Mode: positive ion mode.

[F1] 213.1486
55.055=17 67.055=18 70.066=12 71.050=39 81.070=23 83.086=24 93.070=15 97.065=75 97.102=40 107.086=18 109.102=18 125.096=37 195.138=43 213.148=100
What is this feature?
Level 4: C12H21O3+. Elutes at 2.7 min.
Peaks: 55.055 = C4H7+; 67.055 = C5H7+; 71.050 = C4H7O+; 81.070 = C6H9+; 83.086 = C6H11+; 93.070 = C7H9+; 97.065 = C6H9O+; 97.102 = C7H13+; 107.086 = C8H11+; 109.102 = C8H13+; 125.096 = C8H13O+ (loss of C4H8O2); 195.138 = C12H19O2+ (loss of H2O); 213.148 = C12H21O3+ precursor

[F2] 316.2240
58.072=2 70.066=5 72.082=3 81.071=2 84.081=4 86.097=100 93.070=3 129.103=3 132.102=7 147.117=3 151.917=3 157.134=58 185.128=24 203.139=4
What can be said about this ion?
Ion C15H30N3O4+, likely [M+H]+ of C15H29N3O4; structure open. Elutes at 2.7 min.
Peaks: 70.066 = C4H8N+; 86.097 = C5H12N+; 132.102 = C6H14NO2+; 157.134 = C8H17N2O+; 185.128 = C9H17N2O2+
Chance of each structure for C15H29N3O4 [M+H]+: 13% Leu-Ala-Leu, CC(C)CC(N)C(=O)NC(C)C(=O)NC(CC(C)C)C(=O)O; 87% other

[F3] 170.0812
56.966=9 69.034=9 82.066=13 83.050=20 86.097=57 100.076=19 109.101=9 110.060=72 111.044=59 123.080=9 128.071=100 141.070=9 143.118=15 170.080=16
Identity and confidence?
Ion formula C8H12NO3+; adduct and structure open. Elutes at 2.8 min.
Peaks: 69.034 = C4H5O+; 82.066 = C5H8N+ (loss of C3H4O3); 83.050 = C5H7O+ (loss of C3H5NO2); 86.097 = C5H12N+ (loss of C3O3); 100.076 = C5H10NO+ (loss of C3H2O2); 110.060 = C6H8NO+ (loss of C2H4O2); 111.044 = C6H7O2+ (loss of C2H5NO); 128.071 = C6H10NO2+ (loss of C2H2O); 170.080 = C8H12NO3+ precursor

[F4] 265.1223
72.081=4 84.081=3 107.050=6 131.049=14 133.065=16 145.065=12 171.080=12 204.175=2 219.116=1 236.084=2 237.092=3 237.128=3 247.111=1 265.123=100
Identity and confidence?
The ion is best explained as C18H17O2+. Elutes at 2.8 min.
Peaks: 107.050 = C7H7O+; 131.049 = C9H7O+; 133.065 = C9H9O+; 145.065 = C10H9O+; 171.080 = C12H11O+ (loss of C6H6O); 236.084 = C16H12O2+•; 237.092 = C16H13O2+ (loss of C2H4); 237.128 = C17H17O+ (loss of CO); 265.123 = C18H17O2+ precursor

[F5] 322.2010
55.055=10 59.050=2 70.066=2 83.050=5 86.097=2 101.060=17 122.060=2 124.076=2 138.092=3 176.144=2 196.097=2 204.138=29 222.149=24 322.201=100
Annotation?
Ion formula C18H28NO4+; adduct and structure open. Elutes at 2.8 min.
Peaks: 55.055 = C4H7+; 59.050 = C3H7O+; 70.066 = C4H8N+; 83.050 = C5H7O+; 86.097 = C5H12N+; 101.060 = C5H9O2+; 122.060 = C7H8NO+; 124.076 = C7H10NO+; 138.092 = C8H12NO+; 176.144 = C12H18N+; 196.097 = C10H14NO3+; 204.138 = C13H18NO+; 222.149 = C13H20NO2+; 322.201 = C18H28NO4+ precursor

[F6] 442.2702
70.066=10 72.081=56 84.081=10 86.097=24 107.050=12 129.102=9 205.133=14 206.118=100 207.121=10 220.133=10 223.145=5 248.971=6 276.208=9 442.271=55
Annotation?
Ion C25H36N3O4+, likely [M+H]+ of C25H35N3O4; structure open. Elutes at 2.8 min.
Peaks: 70.066 = C4H8N+; 72.081 = C4H10N+; 84.081 = C5H10N+; 86.097 = C5H12N+; 107.050 = C7H7O+; 129.102 = C6H13N2O+; 205.133 = C12H17N2O+; 206.118 = C12H16NO2+; 220.133 = C13H18NO2+; 223.145 = C12H19N2O2+; 276.208 = C16H26N3O+; 442.271 = C25H36N3O4+ precursor
Chance of each structure for C25H35N3O4 [M+H]+: 17% NCCCCN(CCCNC(=O)CCc1ccc(O)cc1)C(=O)CCc1ccc(O)cc1 (in silico); 3% O=C(CCc1ccc(O)cc1)NCCCCNCCCNC(=O)CCc1ccc(O)cc1 (in silico); 80% other

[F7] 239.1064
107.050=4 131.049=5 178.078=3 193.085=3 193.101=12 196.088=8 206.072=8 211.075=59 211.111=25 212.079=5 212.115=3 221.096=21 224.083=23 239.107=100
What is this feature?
Ion formula C16H15O2+; adduct and structure open. Elutes at 2.8 min.
Peaks: 107.050 = C7H7O+; 131.049 = C9H7O+; 193.101 = C15H13+ (loss of CH2O2); 196.088 = C14H12O+•; 206.072 = C15H10O+•; 211.075 = C14H11O2+ (loss of C2H4); 221.096 = C16H13O+ (loss of H2O); 224.083 = C15H12O2+•; 239.107 = C16H15O2+ precursor

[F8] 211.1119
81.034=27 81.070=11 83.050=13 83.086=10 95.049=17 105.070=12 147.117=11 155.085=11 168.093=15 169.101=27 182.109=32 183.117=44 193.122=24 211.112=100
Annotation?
Ion formula C15H15O+; adduct and structure open. Elutes at 2.8 min.
Peaks: 81.034 = C5H5O+; 81.070 = C6H9+; 83.050 = C5H7O+; 95.049 = C6H7O+; 105.070 = C8H9+; 155.085 = C12H11+ (loss of C3H4O); 168.093 = C13H12+•; 169.101 = C13H13+ (loss of C2H2O); 182.109 = C14H14+•; 183.117 = C14H15+ (loss of CO); 211.112 = C15H15O+ precursor

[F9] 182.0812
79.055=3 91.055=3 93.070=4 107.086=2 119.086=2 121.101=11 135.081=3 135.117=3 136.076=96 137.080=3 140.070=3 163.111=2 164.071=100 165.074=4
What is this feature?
Ion C9H12NO3+, likely [M+H]+ of C9H11NO3; structure open. Elutes at 2.8 min.
Peaks: 93.070 = C7H9+ (loss of C2H3NO3); 136.076 = C8H10NO+ (loss of CH2O2); 164.071 = C9H10NO2+ (loss of H2O)

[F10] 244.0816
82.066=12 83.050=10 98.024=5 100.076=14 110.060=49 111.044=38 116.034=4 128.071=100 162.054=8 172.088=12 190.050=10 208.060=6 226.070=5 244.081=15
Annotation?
Ion formula C10H14NO6+; adduct and structure open. Elutes at 2.8 min.
Peaks: 82.066 = C5H8N+; 83.050 = C5H7O+; 98.024 = C4H4NO2+; 100.076 = C5H10NO+; 110.060 = C6H8NO+; 111.044 = C6H7O2+; 128.071 = C6H10NO2+; 162.054 = C9H8NO2+ (loss of CH6O4); 190.050 = C10H8NO3+ (loss of 3 H2O); 208.060 = C10H10NO4+ (loss of 2 H2O); 244.081 = C10H14NO6+ precursor

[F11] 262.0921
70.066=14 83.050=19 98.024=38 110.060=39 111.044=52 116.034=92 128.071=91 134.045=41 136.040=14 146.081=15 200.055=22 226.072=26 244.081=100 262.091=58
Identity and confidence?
Ion formula C10H16NO7+; adduct and structure open. Elutes at 2.8 min.
Peaks: 70.066 = C4H8N+; 83.050 = C5H7O+; 98.024 = C4H4NO2+; 110.060 = C6H8NO+; 111.044 = C6H7O2+; 116.034 = C4H6NO3+; 128.071 = C6H10NO2+; 134.045 = C4H8NO4+; 136.040 = C7H6NO2+; 146.081 = C6H12NO3+; 200.055 = C8H10NO5+ (loss of C2H6O2); 226.072 = C10H12NO5+ (loss of 2 H2O); 244.081 = C10H14NO6+ (loss of H2O); 262.091 = C10H16NO7+ precursor

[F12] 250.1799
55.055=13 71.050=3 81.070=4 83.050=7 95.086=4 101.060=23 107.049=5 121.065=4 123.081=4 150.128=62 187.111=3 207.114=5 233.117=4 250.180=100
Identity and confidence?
Ion formula C15H24NO2+; adduct and structure open. Elutes at 2.9 min.
Peaks: 55.055 = C4H7+; 71.050 = C4H7O+; 81.070 = C6H9+; 83.050 = C5H7O+; 95.086 = C7H11+; 101.060 = C5H9O2+; 107.049 = C7H7O+; 121.065 = C8H9O+; 123.081 = C8H11O+; 150.128 = C10H16N+; 250.180 = C15H24NO2+ precursor

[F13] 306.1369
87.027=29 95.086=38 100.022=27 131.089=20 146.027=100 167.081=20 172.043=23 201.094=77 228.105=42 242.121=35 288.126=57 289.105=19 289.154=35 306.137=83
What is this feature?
Ion C13H24NO5S+, likely [M+H]+ of C13H23NO5S; structure open. Elutes at 2.9 min.
Peaks: 87.027 = C4H7S+; 95.086 = C7H11+; 100.022 = C4H6NS+; 131.089 = C7H15S+; 146.027 = C5H8NO2S+; 172.043 = C7H10NO2S+; 201.094 = C10H17O2S+; 228.105 = C11H18NO2S+ (loss of C2H6O3); 242.121 = C12H20NO2S+ (loss of CH2O2 + H2O); 288.126 = C13H22NO4S+ (loss of H2O); 306.137 = C13H24NO5S+ precursor

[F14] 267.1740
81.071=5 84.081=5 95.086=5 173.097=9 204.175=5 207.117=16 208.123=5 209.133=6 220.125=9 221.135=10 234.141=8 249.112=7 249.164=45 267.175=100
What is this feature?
Precursor ion composition C19H23O+; no structure assigned. Elutes at 2.9 min.
Peaks: 81.071 = C6H9+; 95.086 = C7H11+; 173.097 = C12H13O+ (loss of C7H10); 207.117 = C16H15+ (loss of C3H8O); 209.133 = C16H17+ (loss of C3H6O); 220.125 = C17H16+•; 234.141 = C18H18+•; 249.164 = C19H21+ (loss of H2O); 267.175 = C19H23O+ precursor

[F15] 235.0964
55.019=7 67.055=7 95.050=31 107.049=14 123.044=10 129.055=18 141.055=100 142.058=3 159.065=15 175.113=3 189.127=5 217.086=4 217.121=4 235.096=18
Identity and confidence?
Ion formula C13H15O4+; adduct and structure open. Elutes at 2.9 min.
Peaks: 55.019 = C3H3O+; 67.055 = C5H7+; 95.050 = C6H7O+; 107.049 = C7H7O+; 123.044 = C7H7O2+; 129.055 = C6H9O3+; 141.055 = C7H9O3+ (loss of C6H6O); 159.065 = C7H11O4+ (loss of C6H4); 235.096 = C13H15O4+ precursor

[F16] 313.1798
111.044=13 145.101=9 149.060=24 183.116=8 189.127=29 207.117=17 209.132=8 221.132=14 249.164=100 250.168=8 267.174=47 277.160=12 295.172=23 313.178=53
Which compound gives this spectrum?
No confident match or formula. Elutes at 2.9 min.

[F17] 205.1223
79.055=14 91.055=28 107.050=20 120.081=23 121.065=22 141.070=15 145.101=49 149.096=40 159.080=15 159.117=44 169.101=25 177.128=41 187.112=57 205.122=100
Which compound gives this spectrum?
Precursor ion composition C13H17O2+; no structure assigned. Elutes at 3.0 min.
Peaks: 79.055 = C6H7+; 91.055 = C7H7+; 107.050 = C7H7O+ (loss of C6H10O); 121.065 = C8H9O+ (loss of C5H8O); 141.070 = C11H9+ (loss of C2H8O2); 145.101 = C11H13+ (loss of C2H4O2); 149.096 = C10H13O+ (loss of C3H4O); 159.080 = C11H11O+ (loss of C2H6O); 159.117 = C12H15+ (loss of CH2O2); 169.101 = C13H13+ (loss of 2 H2O); 177.128 = C12H17O+ (loss of CO); 187.112 = C13H15O+ (loss of H2O); 205.122 = C13H17O2+ precursor

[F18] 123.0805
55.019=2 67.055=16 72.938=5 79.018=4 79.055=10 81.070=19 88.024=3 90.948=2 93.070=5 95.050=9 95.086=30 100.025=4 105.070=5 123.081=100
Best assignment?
Ion formula C8H11O+; adduct and structure open. Elutes at 3.0 min.
Peaks: 55.019 = C3H3O+ (loss of C5H8); 67.055 = C5H7+ (loss of C3H4O); 79.018 = C5H3O+ (loss of C3H8); 79.055 = C6H7+ (loss of C2H4O); 81.070 = C6H9+ (loss of C2H2O); 93.070 = C7H9+ (loss of CH2O); 95.050 = C6H7O+ (loss of C2H4); 95.086 = C7H11+ (loss of CO); 105.070 = C8H9+ (loss of H2O); 123.081 = C8H11O+ precursor

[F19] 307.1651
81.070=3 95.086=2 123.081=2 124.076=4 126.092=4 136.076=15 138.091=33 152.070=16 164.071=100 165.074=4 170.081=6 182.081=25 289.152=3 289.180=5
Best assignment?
Ion formula C16H23N2O4+; adduct and structure open. Elutes at 3.0 min.
Peaks: 126.092 = C7H12NO+; 136.076 = C8H10NO+; 138.091 = C8H12NO+; 152.070 = C8H10NO2+; 164.071 = C9H10NO2+; 170.081 = C8H12NO3+; 182.081 = C9H12NO3+

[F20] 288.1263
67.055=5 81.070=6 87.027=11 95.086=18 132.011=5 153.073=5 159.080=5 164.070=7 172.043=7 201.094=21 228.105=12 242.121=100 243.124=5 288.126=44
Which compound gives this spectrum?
Ion formula C13H22NO4S+; adduct and structure open. Class: Carboxylic acids and derivatives. Elutes at 3.1 min.
Peaks: 67.055 = C5H7+; 81.070 = C6H9+; 87.027 = C4H7S+; 95.086 = C7H11+; 132.011 = C4H6NO2S+; 153.073 = C9H13S+; 159.080 = C11H11O+; 164.070 = C9H10NO2+; 172.043 = C7H10NO2S+; 201.094 = C10H17O2S+ (loss of C3H5NO2); 228.105 = C11H18NO2S+ (loss of C2H4O2); 242.121 = C12H20NO2S+ (loss of CH2O2); 288.126 = C13H22NO4S+ precursor

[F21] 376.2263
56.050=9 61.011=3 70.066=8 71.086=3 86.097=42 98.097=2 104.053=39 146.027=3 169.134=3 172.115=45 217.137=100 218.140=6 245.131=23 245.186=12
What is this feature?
Ion C17H34N3O4S+, likely [M+H]+ of C17H33N3O4S; structure open. Class: Carboxylic acids and derivatives. Elutes at 3.1 min.
Peaks: 56.050 = C3H6N+; 70.066 = C4H8N+; 86.097 = C5H12N+; 104.053 = C4H10NS+; 172.115 = C9H18NS+; 217.137 = C10H21N2OS+; 245.131 = C11H21N2O2S+

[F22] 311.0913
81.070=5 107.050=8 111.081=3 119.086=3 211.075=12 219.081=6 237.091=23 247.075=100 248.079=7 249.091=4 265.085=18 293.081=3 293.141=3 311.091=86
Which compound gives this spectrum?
Ion C18H15O5+, likely [M+H]+ of C18H14O5; structure open. Elutes at 3.2 min.
Peaks: 81.070 = C6H9+; 107.050 = C7H7O+; 211.075 = C14H11O2+; 219.081 = C16H11O+ (loss of C2H4O4); 237.091 = C16H13O2+ (loss of C2H2O3); 247.075 = C17H11O2+ (loss of CH2O2 + H2O); 249.091 = C17H13O2+ (loss of CH2O3); 311.091 = C18H15O5+ precursor

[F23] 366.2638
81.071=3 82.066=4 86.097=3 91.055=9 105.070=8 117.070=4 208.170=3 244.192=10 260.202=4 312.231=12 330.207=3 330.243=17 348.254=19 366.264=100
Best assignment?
Ion C21H36NO4+, likely [M+H]+ of C21H35NO4; structure open. Elutes at 3.2 min.
Peaks: 81.071 = C6H9+; 82.066 = C5H8N+; 86.097 = C5H12N+; 91.055 = C7H7+; 105.070 = C8H9+; 117.070 = C9H9+; 208.170 = C13H22NO+; 244.192 = C13H26NO3+; 260.202 = C17H26NO+; 330.243 = C21H32NO2+ (loss of 2 H2O); 348.254 = C21H34NO3+ (loss of H2O); 366.264 = C21H36NO4+ precursor

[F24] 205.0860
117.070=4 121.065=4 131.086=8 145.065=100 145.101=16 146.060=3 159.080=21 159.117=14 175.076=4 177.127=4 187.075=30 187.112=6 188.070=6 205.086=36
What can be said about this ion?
Ion formula C12H13O3+; adduct and structure open. Elutes at 3.3 min.
Peaks: 131.086 = C10H11+ (loss of C2H2O3); 145.065 = C10H9O+ (loss of C2H4O2); 159.080 = C11H11O+ (loss of CH2O2); 187.075 = C12H11O2+ (loss of H2O); 205.086 = C12H13O3+ precursor
Chance of each structure for C12H12O3 [M+H]+: 4% 3-(3-oxo-1,2-dihydroinden-5-yl)propanoic acid, O=C(O)CCc1ccc2c(c1)C(=O)CC2; 4% 2-(6-methyl-3-oxo-1,2-dihydroinden-1-yl)acetic acid, Cc1ccc2c(c1)C(CC(=O)O)CC2=O; 3% 2-(5-methyl-3-oxo-1,2-dihydroinden-1-yl)acetic acid, Cc1ccc2c(c1)C(=O)CC2CC(=O)O; 89% other

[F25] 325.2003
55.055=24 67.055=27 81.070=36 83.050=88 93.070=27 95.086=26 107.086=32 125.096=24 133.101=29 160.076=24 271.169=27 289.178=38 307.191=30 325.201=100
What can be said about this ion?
Ion formula C18H29O5+; adduct and structure open. Elutes at 3.3 min.
Peaks: 55.055 = C4H7+; 67.055 = C5H7+; 81.070 = C6H9+; 83.050 = C5H7O+; 93.070 = C7H9+; 95.086 = C7H11+; 107.086 = C8H11+; 125.096 = C8H13O+; 133.101 = C10H13+; 271.169 = C18H23O2+ (loss of 3 H2O); 307.191 = C18H27O4+ (loss of H2O); 325.201 = C18H29O5+ precursor

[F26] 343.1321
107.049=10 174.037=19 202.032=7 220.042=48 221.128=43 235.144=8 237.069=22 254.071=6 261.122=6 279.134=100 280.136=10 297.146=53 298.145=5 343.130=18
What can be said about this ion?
Unassigned. Elutes at 3.3 min.

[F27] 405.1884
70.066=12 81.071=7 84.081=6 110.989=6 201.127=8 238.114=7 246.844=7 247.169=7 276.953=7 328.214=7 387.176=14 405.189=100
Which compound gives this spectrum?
Unknown. Elutes at 3.3 min.

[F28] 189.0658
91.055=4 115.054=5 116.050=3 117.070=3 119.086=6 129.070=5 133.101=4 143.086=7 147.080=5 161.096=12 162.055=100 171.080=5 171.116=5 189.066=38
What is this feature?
Ion C10H9N2O2+, likely [M+H]+ of C10H8N2O2; structure open. Elutes at 3.3 min.
Peaks: 91.055 = C7H7+ (loss of C3H2N2O2); 115.054 = C9H7+ (loss of CH2N2O2); 162.055 = C9H8NO2+ (loss of HCN); 189.066 = C10H9N2O2+ precursor
Chance of each structure for C10H8N2O2 [M+H]+: 9% 4-oxo-1H-quinoline-2-carboxamide, NC(=O)c1cc(=O)c2ccccc2[nH]1; 7% 8-hydroxyquinoline-2-carboxamide, NC(=O)c1ccc2cccc(O)c2n1; 84% other

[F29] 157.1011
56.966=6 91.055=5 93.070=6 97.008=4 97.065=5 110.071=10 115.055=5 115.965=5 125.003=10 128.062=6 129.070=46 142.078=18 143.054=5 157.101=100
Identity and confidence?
Ion formula C12H13+; adduct and structure open. Elutes at 3.3 min.
Peaks: 91.055 = C7H7+ (loss of C5H6); 93.070 = C7H9+ (loss of C5H4); 115.055 = C9H7+ (loss of C3H6); 128.062 = C10H8+•; 129.070 = C10H9+ (loss of C2H4); 142.078 = C11H10+•; 157.101 = C12H13+ precursor

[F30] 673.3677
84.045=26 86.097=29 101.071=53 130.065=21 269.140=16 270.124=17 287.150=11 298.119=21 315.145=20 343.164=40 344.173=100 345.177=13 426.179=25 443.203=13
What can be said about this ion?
Ion C32H49N8O8+, likely [M+H]+ of C32H48N8O8; structure open. Elutes at 3.4 min.
Peaks: 84.045 = C4H6NO+; 86.097 = C5H12N+; 101.071 = C4H9N2O+; 130.065 = C9H8N+; 270.124 = C15H16N3O2+; 287.150 = C14H23O6+; 298.119 = C16H16N3O3+; 315.145 = C15H23O7+; 343.164 = C15H19N8O2+; 344.173 = C17H22N5O3+; 426.179 = C21H24N5O5+; 443.203 = C18H29N5O8+•

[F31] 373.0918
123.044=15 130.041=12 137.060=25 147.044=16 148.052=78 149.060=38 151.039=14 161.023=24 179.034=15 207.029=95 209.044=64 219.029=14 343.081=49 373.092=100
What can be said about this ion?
Ion C19H17O8+, likely [M+H]+ of C19H16O8; structure open. Elutes at 3.4 min.
Peaks: 123.044 = C7H7O2+; 130.041 = C9H6O+•; 137.060 = C8H9O2+; 147.044 = C9H7O2+; 148.052 = C9H8O2+•; 149.060 = C9H9O2+; 151.039 = C8H7O3+; 161.023 = C9H5O3+; 179.034 = C9H7O4+; 207.029 = C10H7O5+; 209.044 = C10H9O5+; 219.029 = C11H7O5+; 373.092 = C19H17O8+ precursor
Chance of each structure for C19H16O8 [M+H]+: 14% COc1c2c(cc3ccc(=O)oc13)OC(c1ccc(O)c(O)c1)C(CO)O2; 5% COc1cc2ccc(=O)oc2c2c1OC(c1ccc(O)c(O)c1)C(CO)O2 (in silico); 3% COc1cc2ccc(=O)oc2c2c1OC(CO)C(c1ccc(O)c(O)c1)O2 (in silico); 78% other

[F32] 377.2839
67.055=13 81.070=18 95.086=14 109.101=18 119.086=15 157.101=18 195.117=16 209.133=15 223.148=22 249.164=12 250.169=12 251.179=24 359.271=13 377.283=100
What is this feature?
Ion formula C27H37O+; adduct and structure open. Class: Steroids and steroid derivatives. Elutes at 3.4 min.
Peaks: 67.055 = C5H7+; 81.070 = C6H9+; 95.086 = C7H11+; 109.101 = C8H13+; 119.086 = C9H11+; 157.101 = C12H13+; 195.117 = C15H15+; 209.133 = C16H17+; 249.164 = C19H21+; 251.179 = C19H23+; 377.283 = C27H37O+ precursor
Chance of each structure for C27H40O3 [M+H-2H2O]+: 37% Calcipotriol, C=C1C(=CC=C2CCCC3(C)C2CCC3C(C)C=CC(O)C2CC2)CC(O)CC1O; 16% CC(C=CC(O)C1CC1)C1CCC2C3=CC=C4CC(O)CC(O)C4(C)C3CCC21C; 47% other

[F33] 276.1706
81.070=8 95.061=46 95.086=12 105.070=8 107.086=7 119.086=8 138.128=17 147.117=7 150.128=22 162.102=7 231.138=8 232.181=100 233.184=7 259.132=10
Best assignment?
Ion formula C15H22N3O2+; adduct and structure open. Elutes at 3.4 min.
Peaks: 81.070 = C6H9+; 95.061 = C5H7N2+; 95.086 = C7H11+; 105.070 = C8H9+; 107.086 = C8H11+; 119.086 = C9H11+; 138.128 = C9H16N+; 147.117 = C11H15+; 150.128 = C10H16N+; 162.102 = C9H12N3+; 232.181 = C14H22N3+ (loss of CO2)
Chance of each structure for C15H21N3O2 [M+H]+: 12% CCCCCc1cccn1C(Cc1cnc[nH]1)C(=O)O (in silico); 88% other

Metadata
Species: Rattus norvegicus
Mass spectrometer: Q Exactive
Study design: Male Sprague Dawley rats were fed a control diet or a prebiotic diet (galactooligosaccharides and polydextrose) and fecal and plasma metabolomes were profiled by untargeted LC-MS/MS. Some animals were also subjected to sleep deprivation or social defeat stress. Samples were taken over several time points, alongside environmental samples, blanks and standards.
Sample metadata: time: time point 2; treatment: control diet; strain: Sprague Dawley; material: feces; extract: methanol-water methanol-water (1:1); latitude and longitude as deposited: 42.06 N, 87.67 W; method: C18 reverse phase, positive mode, Q Exactive
Dataset: ONR Primary - Stool and Plasma
